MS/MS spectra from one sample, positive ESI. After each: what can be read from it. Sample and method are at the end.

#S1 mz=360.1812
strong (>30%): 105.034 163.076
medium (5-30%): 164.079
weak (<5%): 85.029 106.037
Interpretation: Ion formula C20H26NO5+; adduct and structure open. Likely class: Benzene and substituted derivatives. Retention time: 231 s.
Peaks:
  163.076 = C10H11O2+
  105.034 = C7H5O+

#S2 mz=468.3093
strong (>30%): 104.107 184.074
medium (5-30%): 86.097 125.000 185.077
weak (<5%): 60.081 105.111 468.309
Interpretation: Lipid: LPC 14:0 (C22H46NO7P, [M+H]+). Branching and the place of the chain on the backbone are not determined. Retention time: 257 s.
Peaks:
  468.309 = C22H47NO7P+ precursor
  184.074 = C5H15NO4P+
  125.000 = C2H6O4P+
  104.107 = C5H14NO+
  86.097 = C5H12N+

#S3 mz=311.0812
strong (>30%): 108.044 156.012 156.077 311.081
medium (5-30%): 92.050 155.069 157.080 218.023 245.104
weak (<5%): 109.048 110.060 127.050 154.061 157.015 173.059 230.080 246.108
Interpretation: Level 2: Sulfadimethoxine | C12H14N4O4S | [M+H]+ | COc1cc(NS(=O)(=O)c2ccc(N)cc2)nc(OC)n1 Ambiguous: Sulfadoxine (COc1ncnc(NS(=O)(=O)c2ccc(N)cc2)c1OC) fits too. Class: Benzenoids / Benzene and substituted derivatives. Retention time: 193 s.
Peaks:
  311.081 = C12H15N4O4S+ precursor
  245.104 = C12H13N4O2+ (H2O2S lost)
  218.023 = C6H8N3O4S+ (C6H7N lost)
  156.077 = C6H10N3O2+
  156.012 = C6H6NO2S+
  154.061 = C6H8N3O2+
  127.050 = C5H7N2O2+
  110.060 = C6H8NO+
  108.044 = C6H6NO+
  92.050 = C6H6N+

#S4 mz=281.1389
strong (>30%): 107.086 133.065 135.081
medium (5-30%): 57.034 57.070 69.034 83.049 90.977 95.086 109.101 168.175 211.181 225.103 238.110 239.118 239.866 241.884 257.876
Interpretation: Ion formula C15H21O5+; adduct and structure open. Retention time: 258 s.
Peaks:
  135.081 = C9H11O+
  133.065 = C9H9O+
  109.101 = C8H13+
  107.086 = C8H11+
  95.086 = C7H11+
  83.049 = C5H7O+
  69.034 = C4H5O+
  57.070 = C4H9+
  57.034 = C3H5O+

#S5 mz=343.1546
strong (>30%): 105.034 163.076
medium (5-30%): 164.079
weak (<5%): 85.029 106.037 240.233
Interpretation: Ion formula C20H23O5+; adduct and structure open. Likely class: Benzene and substituted derivatives. Retention time: 207 s.
Peaks:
  163.076 = C10H11O2+
  105.034 = C7H5O+

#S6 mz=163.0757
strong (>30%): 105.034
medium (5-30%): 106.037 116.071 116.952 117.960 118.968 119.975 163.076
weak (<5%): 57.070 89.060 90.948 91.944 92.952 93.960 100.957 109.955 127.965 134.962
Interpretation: Ion formula C10H11O2+; adduct and structure open. May be an in-source fragment. Retention time: 243 s.
Peaks:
  163.076 = C10H11O2+ precursor
  105.034 = C7H5O+ (C3H6O lost)

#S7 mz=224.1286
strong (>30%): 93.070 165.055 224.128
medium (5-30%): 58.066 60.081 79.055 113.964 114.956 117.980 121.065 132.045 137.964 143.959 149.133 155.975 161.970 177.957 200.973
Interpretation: Ion formula C12H18NO3+; adduct and structure open. Retention time: 211 s.
Peaks:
  224.128 = C12H18NO3+ precursor
  165.055 = C9H9O3+ (C3H9N lost)
  149.133 = C11H17+ (CHNO3 lost)
  121.065 = C8H9O+
  93.070 = C7H9+
  79.055 = C6H7+
  60.081 = C3H10N+
  58.066 = C3H8N+

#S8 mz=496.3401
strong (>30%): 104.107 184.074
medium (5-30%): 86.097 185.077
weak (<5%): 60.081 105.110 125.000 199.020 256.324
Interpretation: lysophosphatidylcholine; LPC 16:0; C24H50NO7P; [M+H]+. The spectrum gives chain length, not branching or attachment site. Retention time: 252 s.
Peaks:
  184.074 = C5H15NO4P+
  125.000 = C2H6O4P+
  104.107 = C5H14NO+
  86.097 = C5H12N+

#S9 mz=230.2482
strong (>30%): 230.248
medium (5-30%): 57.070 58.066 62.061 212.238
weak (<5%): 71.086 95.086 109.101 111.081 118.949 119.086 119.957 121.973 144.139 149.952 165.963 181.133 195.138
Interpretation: Likely formula C14H31NO ([M+H]+, ion C14H32NO+). Retention time: 244 s.
Peaks:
  230.248 = C14H32NO+ precursor
  212.238 = C14H30N+ (H2O lost)
  144.139 = C8H18NO+ (C6H14 lost)
  109.101 = C8H13+
  95.086 = C7H11+
  71.086 = C5H11+
  62.061 = C2H8NO+
  58.066 = C3H8N+
  57.070 = C4H9+

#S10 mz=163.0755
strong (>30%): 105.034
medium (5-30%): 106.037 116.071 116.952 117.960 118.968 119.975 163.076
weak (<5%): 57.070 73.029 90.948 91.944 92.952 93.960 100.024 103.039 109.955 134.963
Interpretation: Ion formula C10H11O2+; adduct and structure open. May be an in-source fragment. Retention time: 253 s.
Peaks:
  163.076 = C10H11O2+ precursor
  105.034 = C7H5O+ (C3H6O lost)

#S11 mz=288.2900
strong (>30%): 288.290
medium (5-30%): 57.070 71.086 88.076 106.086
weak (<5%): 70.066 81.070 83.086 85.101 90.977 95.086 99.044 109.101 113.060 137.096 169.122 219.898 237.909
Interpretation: Ion formula C17H38NO2+; adduct and structure open. Retention time: 232 s.
Peaks:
  288.290 = C17H38NO2+ precursor
  109.101 = C8H13+
  95.086 = C7H11+
  85.101 = C6H13+
  83.086 = C6H11+
  81.070 = C6H9+
  71.086 = C5H11+
  57.070 = C4H9+

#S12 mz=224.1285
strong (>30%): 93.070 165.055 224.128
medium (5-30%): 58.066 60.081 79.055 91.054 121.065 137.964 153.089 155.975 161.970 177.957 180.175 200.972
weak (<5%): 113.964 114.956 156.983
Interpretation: Ion formula C12H18NO3+; adduct and structure open. Retention time: 199 s.
Peaks:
  224.128 = C12H18NO3+ precursor
  165.055 = C9H9O3+ (C3H9N lost)
  121.065 = C8H9O+
  93.070 = C7H9+
  91.054 = C7H7+
  79.055 = C6H7+
  60.081 = C3H10N+
  58.066 = C3H8N+

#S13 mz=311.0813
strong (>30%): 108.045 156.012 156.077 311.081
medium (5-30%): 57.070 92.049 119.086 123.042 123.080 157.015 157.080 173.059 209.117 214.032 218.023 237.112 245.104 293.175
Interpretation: Level 3: C12H14N4O4S | [M+H]+ | Sulfadimethoxine or isomer | COc1cc(NS(=O)(=O)c2ccc(N)cc2)nc(OC)n1 The isomer Sulfadoxine (COc1ncnc(NS(=O)(=O)c2ccc(N)cc2)c1OC) fits about as well. Belongs to Benzenoids / Benzene and substituted derivatives. Retention time: 204 s.
Peaks:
  311.081 = C12H15N4O4S+ precursor
  245.104 = C12H13N4O2+ (H2O2S lost)
  218.023 = C6H8N3O4S+ (C6H7N lost)
  156.077 = C6H10N3O2+
  156.012 = C6H6NO2S+
  108.045 = C6H6NO+
  92.049 = C6H6N+

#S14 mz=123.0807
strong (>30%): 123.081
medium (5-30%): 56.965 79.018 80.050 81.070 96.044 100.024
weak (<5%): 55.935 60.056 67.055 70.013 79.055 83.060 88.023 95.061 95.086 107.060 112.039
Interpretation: Likely formula C8H10O ([M+H]+, ion C8H11O+). Retention time: 220 s.
Peaks:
  123.081 = C8H11O+ precursor
  95.086 = C7H11+ (CO lost)
  81.070 = C6H9+ (C2H2O lost)
  79.055 = C6H7+ (C2H4O lost)
  79.018 = C5H3O+ (C3H8 lost)
  67.055 = C5H7+ (C3H4O lost)

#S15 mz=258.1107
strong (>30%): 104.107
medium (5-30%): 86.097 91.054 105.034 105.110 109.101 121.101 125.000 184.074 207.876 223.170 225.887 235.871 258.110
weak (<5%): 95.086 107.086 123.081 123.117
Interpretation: Ion formula C8H21NO6P+; adduct and structure open. Retention time: 226 s.
Peaks:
  258.110 = C8H21NO6P+ precursor
  184.074 = C5H15NO4P+ (C3H6O2 lost)
  125.000 = C2H6O4P+
  123.081 = C8H11O+
  109.101 = C8H13+
  105.034 = C7H5O+
  104.107 = C5H14NO+
  95.086 = C7H11+
  91.054 = C7H7+
  86.097 = C5H12N+

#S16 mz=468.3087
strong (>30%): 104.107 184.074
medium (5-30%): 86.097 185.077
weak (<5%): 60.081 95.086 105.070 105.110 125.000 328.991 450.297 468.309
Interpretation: [M+H]+ of LPC 14:0, C22H46NO7P (rule-based lipid annotation). Retention time: 246 s.
Peaks:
  468.309 = C22H47NO7P+ precursor
  184.074 = C5H15NO4P+
  125.000 = C2H6O4P+
  104.107 = C5H14NO+
  86.097 = C5H12N+

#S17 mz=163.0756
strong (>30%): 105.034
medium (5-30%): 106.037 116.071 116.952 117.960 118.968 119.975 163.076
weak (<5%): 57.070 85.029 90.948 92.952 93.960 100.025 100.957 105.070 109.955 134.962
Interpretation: Ion formula C10H11O2+; adduct and structure open. May be an in-source fragment. Retention time: 232 s.
Peaks:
  163.076 = C10H11O2+ precursor
  105.034 = C7H5O+ (C3H6O lost)

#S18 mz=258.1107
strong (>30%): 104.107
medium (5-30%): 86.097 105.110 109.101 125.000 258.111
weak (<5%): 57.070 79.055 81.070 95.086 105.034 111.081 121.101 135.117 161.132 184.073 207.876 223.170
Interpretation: Ion formula C8H21NO6P+; adduct and structure open. Likely class: Glycerophospholipids. Retention time: 214 s.
Peaks:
  258.111 = C8H21NO6P+ precursor
  184.073 = C5H15NO4P+ (C3H6O2 lost)
  125.000 = C2H6O4P+
  109.101 = C8H13+
  104.107 = C5H14NO+
  86.097 = C5H12N+
  57.070 = C4H9+

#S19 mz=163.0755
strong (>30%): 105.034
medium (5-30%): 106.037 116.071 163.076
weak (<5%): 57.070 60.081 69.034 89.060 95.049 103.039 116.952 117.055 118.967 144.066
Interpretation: Ion formula C10H11O2+; adduct and structure open. May be an in-source fragment. Retention time: 189 s.
Peaks:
  163.076 = C10H11O2+ precursor
  105.034 = C7H5O+ (C3H6O lost)

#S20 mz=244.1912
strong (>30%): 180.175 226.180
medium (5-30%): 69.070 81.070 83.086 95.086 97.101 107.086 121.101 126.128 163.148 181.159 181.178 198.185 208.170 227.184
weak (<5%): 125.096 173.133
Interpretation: Likely formula C13H25NO3 ([M+H]+, ion C13H26NO3+). Likely class: Fatty Acyls. Retention time: 200 s.
Peaks:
  226.180 = C13H24NO2+ (H2O lost)
  208.170 = C13H22NO+ (2 H2O lost)
  198.185 = C12H24NO+ (CH2O2 lost)
  181.159 = C12H21O+ (CH5NO2 lost)
  180.175 = C12H22N+ (CH2O2 + H2O lost)
  173.133 = C13H17+ (H9NO3 lost)
  163.148 = C12H19+ (CH7NO3 lost)
  126.128 = C8H16N+
  125.096 = C8H13O+
  121.101 = C9H13+
  107.086 = C8H11+
  97.101 = C7H13+
  95.086 = C7H11+
  83.086 = C6H11+
  81.070 = C6H9+
  69.070 = C5H9+
Ranked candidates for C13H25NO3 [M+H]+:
  13-amino-13-oxotridecanoic acid, NC(=O)CCCCCCCCCCCC(=O)O (in silico) (0.21)
  not listed (0.79)

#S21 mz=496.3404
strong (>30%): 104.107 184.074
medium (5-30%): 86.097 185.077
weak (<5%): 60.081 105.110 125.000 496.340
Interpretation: LPC 16:0, C24H50NO7P, [M+H]+; lysophosphatidylcholine by its class-specific fragments. Retention time: 263 s.
Peaks:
  496.340 = C24H51NO7P+ precursor
  184.074 = C5H15NO4P+
  125.000 = C2H6O4P+
  104.107 = C5H14NO+
  86.097 = C5H12N+
  60.081 = C3H10N+

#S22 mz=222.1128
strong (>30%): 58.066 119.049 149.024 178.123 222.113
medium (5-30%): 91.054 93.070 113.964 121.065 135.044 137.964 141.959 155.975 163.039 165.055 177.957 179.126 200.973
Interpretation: Ion formula C12H16NO3+; adduct and structure open. Retention time: 254 s.
Peaks:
  222.113 = C12H16NO3+ precursor
  178.123 = C11H16NO+ (CO2 lost)
  165.055 = C9H9O3+ (C3H7N lost)
  163.039 = C9H7O3+ (C3H9N lost)
  149.024 = C8H5O3+ (C4H11N lost)
  135.044 = C8H7O2+ (C4H9NO lost)
  121.065 = C8H9O+
  119.049 = C8H7O+
  93.070 = C7H9+
  91.054 = C7H7+
  58.066 = C3H8N+
Ranked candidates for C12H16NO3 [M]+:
  C[N+](C)(C)CC(=O)c1ccc(C(=O)O)cc1 (in silico) (0.10)
  [2-(1,3-benzodioxol-5-yl)-2-oxoethyl]-trimethylazanium, C[N+](C)(C)CC(=O)c1ccc2c(c1)OCO2 (0.03)
  not listed (0.87)

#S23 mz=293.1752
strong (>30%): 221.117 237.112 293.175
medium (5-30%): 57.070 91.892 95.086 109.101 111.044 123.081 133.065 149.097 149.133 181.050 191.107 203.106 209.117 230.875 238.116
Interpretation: Likely formula C17H24O4 ([M+H]+, ion C17H25O4+). Retention time: 260 s.
Peaks:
  293.175 = C17H25O4+ precursor
  237.112 = C13H17O4+ (C4H8 lost)
  221.117 = C13H17O3+ (C4H8O lost)
  209.117 = C12H17O3+ (C5H8O lost)
  203.106 = C13H15O2+ (C4H10O2 lost)
  191.107 = C12H15O2+
  181.050 = C9H9O4+
  149.133 = C11H17+
  149.097 = C10H13O+
  133.065 = C9H9O+
  123.081 = C8H11O+
  111.044 = C6H7O2+
  109.101 = C8H13+
  95.086 = C7H11+
  57.070 = C4H9+

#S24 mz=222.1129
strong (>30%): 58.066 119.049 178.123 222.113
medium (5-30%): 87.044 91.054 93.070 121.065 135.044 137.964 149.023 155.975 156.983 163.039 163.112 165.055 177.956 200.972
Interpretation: Ion formula C12H16NO3+; adduct and structure open. Retention time: 211 s.
Peaks:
  222.113 = C12H16NO3+ precursor
  178.123 = C11H16NO+ (CO2 lost)
  165.055 = C9H9O3+ (C3H7N lost)
  163.112 = C11H15O+ (CHNO2 lost)
  163.039 = C9H7O3+ (C3H9N lost)
  149.023 = C8H5O3+ (C4H11N lost)
  135.044 = C8H7O2+ (C4H9NO lost)
  121.065 = C8H9O+
  119.049 = C8H7O+
  93.070 = C7H9+
  91.054 = C7H7+
  87.044 = C4H7O2+
  58.066 = C3H8N+

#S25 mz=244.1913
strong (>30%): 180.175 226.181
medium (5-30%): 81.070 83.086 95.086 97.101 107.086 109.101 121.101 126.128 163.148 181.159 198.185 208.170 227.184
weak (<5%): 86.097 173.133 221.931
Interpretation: Likely formula C13H25NO3 ([M+H]+, ion C13H26NO3+). Likely class: Fatty Acyls. Retention time: 211 s.
Peaks:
  226.181 = C13H24NO2+ (H2O lost)
  208.170 = C13H22NO+ (2 H2O lost)
  198.185 = C12H24NO+ (CH2O2 lost)
  181.159 = C12H21O+ (CH5NO2 lost)
  180.175 = C12H22N+ (CH2O2 + H2O lost)
  173.133 = C13H17+ (H9NO3 lost)
  163.148 = C12H19+ (CH7NO3 lost)
  126.128 = C8H16N+
  121.101 = C9H13+
  109.101 = C8H13+
  107.086 = C8H11+
  97.101 = C7H13+
  95.086 = C7H11+
  83.086 = C6H11+
  81.070 = C6H9+
Ranked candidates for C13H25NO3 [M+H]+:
  13-amino-13-oxotridecanoic acid, NC(=O)CCCCCCCCCCCC(=O)O (in silico) (0.21)
  not listed (0.79)

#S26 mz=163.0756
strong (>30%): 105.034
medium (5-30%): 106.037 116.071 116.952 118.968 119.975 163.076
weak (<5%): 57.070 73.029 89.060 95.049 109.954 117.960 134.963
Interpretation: Ion formula C10H11O2+; adduct and structure open. Retention time: 221 s.
Peaks:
  163.076 = C10H11O2+ precursor
  105.034 = C7H5O+ (C3H6O lost)
Ranked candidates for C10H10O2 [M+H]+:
  Benzoylacetone, CC(=O)CC(=O)c1ccccc1 (0.17)
  Allyl benzoate, C=CCOC(=O)c1ccccc1 (0.17)
  not listed (0.66)

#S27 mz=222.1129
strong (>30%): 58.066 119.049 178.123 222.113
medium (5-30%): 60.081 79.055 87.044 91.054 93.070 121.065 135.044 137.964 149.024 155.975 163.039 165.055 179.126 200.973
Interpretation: Ion formula C12H16NO3+; adduct and structure open. Retention time: 200 s.
Peaks:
  222.113 = C12H16NO3+ precursor
  178.123 = C11H16NO+ (CO2 lost)
  165.055 = C9H9O3+ (C3H7N lost)
  163.039 = C9H7O3+ (C3H9N lost)
  149.024 = C8H5O3+ (C4H11N lost)
  135.044 = C8H7O2+ (C4H9NO lost)
  121.065 = C8H9O+
  119.049 = C8H7O+
  93.070 = C7H9+
  91.054 = C7H7+
  87.044 = C4H7O2+
  79.055 = C6H7+
  60.081 = C3H10N+
  58.066 = C3H8N+

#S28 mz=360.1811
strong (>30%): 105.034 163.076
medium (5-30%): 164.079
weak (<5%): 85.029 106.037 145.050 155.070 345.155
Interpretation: Ion formula C20H26NO5+; adduct and structure open. Likely class: Benzene and substituted derivatives. Retention time: 219 s.
Peaks:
  163.076 = C10H11O2+
  105.034 = C7H5O+

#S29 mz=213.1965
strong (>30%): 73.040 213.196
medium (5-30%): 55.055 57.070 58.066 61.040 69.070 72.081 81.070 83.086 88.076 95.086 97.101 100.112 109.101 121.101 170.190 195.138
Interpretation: Likely formula C12H24N2O ([M+H]+, ion C12H25N2O+). Retention time: 210 s.
Peaks:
  213.196 = C12H25N2O+ precursor
  170.190 = C11H24N+ (HNCO lost)
  121.101 = C9H13+ (C3H12N2O lost)
  109.101 = C8H13+
  100.112 = C6H14N+
  97.101 = C7H13+
  95.086 = C7H11+
  88.076 = C4H10NO+
  83.086 = C6H11+
  81.070 = C6H9+
  73.040 = C2H5N2O+
  72.081 = C4H10N+
  69.070 = C5H9+
  58.066 = C3H8N+
  57.070 = C4H9+
  55.055 = C4H7+

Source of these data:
Organism: Mus musculus
MS platform: Q Exactive
Method: C18 positive mode DDA Q Exactive
Study: Maternal Infant Mouse Antibiotics
